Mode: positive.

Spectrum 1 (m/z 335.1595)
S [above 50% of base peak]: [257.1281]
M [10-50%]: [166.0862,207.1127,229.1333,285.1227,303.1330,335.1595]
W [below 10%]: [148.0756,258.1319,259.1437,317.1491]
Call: C17H23N2O5+; most likely C17H22N2O5 as [M+H]+. No structure assigned. It comes off at 213 s.
Peak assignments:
m/z 148.0756 C9H10NO+ loss of C8H13NO4
m/z 166.0862 C9H12NO2+ loss of C8H11NO3
m/z 207.1127 C11H15N2O2+ loss of C6H8O3
m/z 229.1333 C14H17N2O+ loss of C3H6O4
m/z 257.1281 C15H17N2O2+ loss of C2H6O3
m/z 259.1437 C15H19N2O2+ loss of C2H4O3
m/z 285.1227 C16H17N2O3+ loss of CH6O2
m/z 303.1330 C16H19N2O4+ loss of CH4O
m/z 317.1491 C17H21N2O4+ loss of H2O
m/z 335.1595 C17H23N2O5+ precursor

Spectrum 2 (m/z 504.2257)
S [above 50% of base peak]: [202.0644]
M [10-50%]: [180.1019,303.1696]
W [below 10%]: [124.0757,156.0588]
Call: No confident match or formula. It comes off at 216 s.

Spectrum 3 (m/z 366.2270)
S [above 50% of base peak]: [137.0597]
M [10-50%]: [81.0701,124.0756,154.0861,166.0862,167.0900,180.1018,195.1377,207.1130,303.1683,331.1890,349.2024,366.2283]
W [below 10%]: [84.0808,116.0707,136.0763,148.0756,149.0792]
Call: Composition C20H32NO5+; not identified further. It comes off at 218 s.
Peak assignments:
m/z 81.0701 C6H9+
m/z 137.0597 C8H9O2+
m/z 154.0861 C8H12NO2+
m/z 166.0862 C9H12NO2+
m/z 180.1018 C10H14NO2+ loss of C10H18O3
m/z 195.1377 C12H19O2+ loss of C8H13NO3
m/z 331.1890 C20H27O4+ loss of H2O + NH3
m/z 349.2024 C20H29O5+ loss of NH3
m/z 366.2283 C20H32NO5+ precursor

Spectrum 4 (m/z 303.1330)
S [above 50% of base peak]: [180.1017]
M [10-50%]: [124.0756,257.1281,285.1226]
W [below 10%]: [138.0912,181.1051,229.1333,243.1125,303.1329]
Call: Composition C16H19N2O4+; not identified further. It comes off at 214 s.
Peak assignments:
m/z 124.0756 C7H10NO+ loss of C9H9NO3
m/z 138.0912 C8H12NO+ loss of C8H7NO3
m/z 180.1017 C10H14NO2+ loss of C6H5NO2
m/z 229.1333 C14H17N2O+ loss of C2H2O3
m/z 243.1125 C14H15N2O2+ loss of C2H4O2
m/z 257.1281 C15H17N2O2+ loss of CH2O2
m/z 285.1226 C16H17N2O3+ loss of H2O
m/z 303.1329 C16H19N2O4+ precursor

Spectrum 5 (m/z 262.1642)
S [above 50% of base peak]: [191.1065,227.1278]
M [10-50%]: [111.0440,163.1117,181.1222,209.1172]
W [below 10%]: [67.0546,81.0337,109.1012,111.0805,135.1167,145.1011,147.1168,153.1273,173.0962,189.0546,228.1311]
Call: C12H24NO5+; most likely C12H20O5 as [M+NH4]+. No structure assigned. It comes off at 212 s.
Ranked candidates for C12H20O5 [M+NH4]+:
4-Oxododecanedioic acid, O=C(O)CCCCCCCC(=O)CCC(=O)O, p=0.30
6-Oxododecanedioic acid, O=C(O)CCCCCC(=O)CCCCC(=O)O, p=0.04
something else, p=0.66
Peak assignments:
m/z 67.0546 C5H7+ loss of C7H17NO5
m/z 81.0337 C5H5O+ loss of C7H19NO4
m/z 109.1012 C8H13+ loss of C4H11NO5
m/z 111.0440 C6H7O2+ loss of C6H17NO3
m/z 111.0805 C7H11O+ loss of C5H13NO4
m/z 135.1167 C10H15+ loss of C2H9NO5
m/z 145.1011 C11H13+ loss of CH11NO5
m/z 147.1168 C11H15+ loss of CH9NO5
m/z 153.1273 C10H17O+ loss of C2H7NO4
m/z 163.1117 C11H15O+ loss of CH9NO4
m/z 173.0962 C12H13O+ loss of H11NO4
m/z 181.1222 C11H17O2+ loss of CH7NO3
m/z 191.1065 C12H15O2+ loss of H9NO3
m/z 209.1172 C12H17O3+ loss of 2 H2O + NH3
m/z 227.1278 C12H19O4+ loss of H2O + NH3

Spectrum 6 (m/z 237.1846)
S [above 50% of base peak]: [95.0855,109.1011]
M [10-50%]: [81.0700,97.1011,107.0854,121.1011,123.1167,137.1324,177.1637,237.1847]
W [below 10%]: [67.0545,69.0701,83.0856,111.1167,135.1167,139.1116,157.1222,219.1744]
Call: C15H25O2+; most likely C15H24O2 as [M+H]+. No structure assigned. It comes off at 209 s.
Peak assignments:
m/z 67.0545 C5H7+ loss of C10H18O2
m/z 69.0701 C5H9+ loss of C10H16O2
m/z 81.0700 C6H9+ loss of C9H16O2
m/z 83.0856 C6H11+ loss of C9H14O2
m/z 95.0855 C7H11+ loss of C8H14O2
m/z 97.1011 C7H13+ loss of C8H12O2
m/z 107.0854 C8H11+ loss of C7H14O2
m/z 109.1011 C8H13+ loss of C7H12O2
m/z 111.1167 C8H15+ loss of C7H10O2
m/z 121.1011 C9H13+ loss of C6H12O2
m/z 123.1167 C9H15+ loss of C6H10O2
m/z 135.1167 C10H15+ loss of C5H10O2
m/z 137.1324 C10H17+ loss of C5H8O2
m/z 139.1116 C9H15O+ loss of C6H10O
m/z 157.1222 C9H17O2+ loss of C6H8
m/z 177.1637 C13H21+ loss of C2H4O2
m/z 219.1744 C15H23O+ loss of H2O
m/z 237.1847 C15H25O2+ precursor

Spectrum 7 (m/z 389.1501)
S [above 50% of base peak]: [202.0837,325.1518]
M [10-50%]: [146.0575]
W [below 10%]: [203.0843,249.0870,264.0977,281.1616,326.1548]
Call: Not annotated. It comes off at 208 s.

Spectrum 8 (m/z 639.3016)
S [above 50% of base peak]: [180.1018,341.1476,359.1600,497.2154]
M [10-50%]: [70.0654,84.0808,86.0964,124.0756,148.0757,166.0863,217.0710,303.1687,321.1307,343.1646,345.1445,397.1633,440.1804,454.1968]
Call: Composition C33H43N4O9+; not identified further. Another ion of the same compound would help confirm this. It comes off at 217 s.
Peak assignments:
m/z 70.0654 C4H8N+
m/z 84.0808 C5H10N+
m/z 86.0964 C5H12N+
m/z 124.0756 C7H10NO+
m/z 148.0757 C9H10NO+
m/z 166.0863 C9H12NO2+
m/z 180.1018 C10H14NO2+
m/z 303.1687 C17H23N2O3+
m/z 321.1307 C12H21N2O8+
m/z 343.1646 C19H23N2O4+
m/z 345.1445 C18H21N2O5+
m/z 359.1600 C19H23N2O5+
m/z 397.1633 C23H25O6+
m/z 440.1804 C23H26N3O6+ loss of C10H17NO3
m/z 454.1968 C24H28N3O6+ loss of C9H15NO3

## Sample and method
Organism: Homo sapiens
Acquired on: Q Exactive
Method: C18 RP UHPLC positive, Q Exactive
Treatment: stored dry (no buffer)
Material: stool
Project: Neurogerm Core buffer-stored samples.
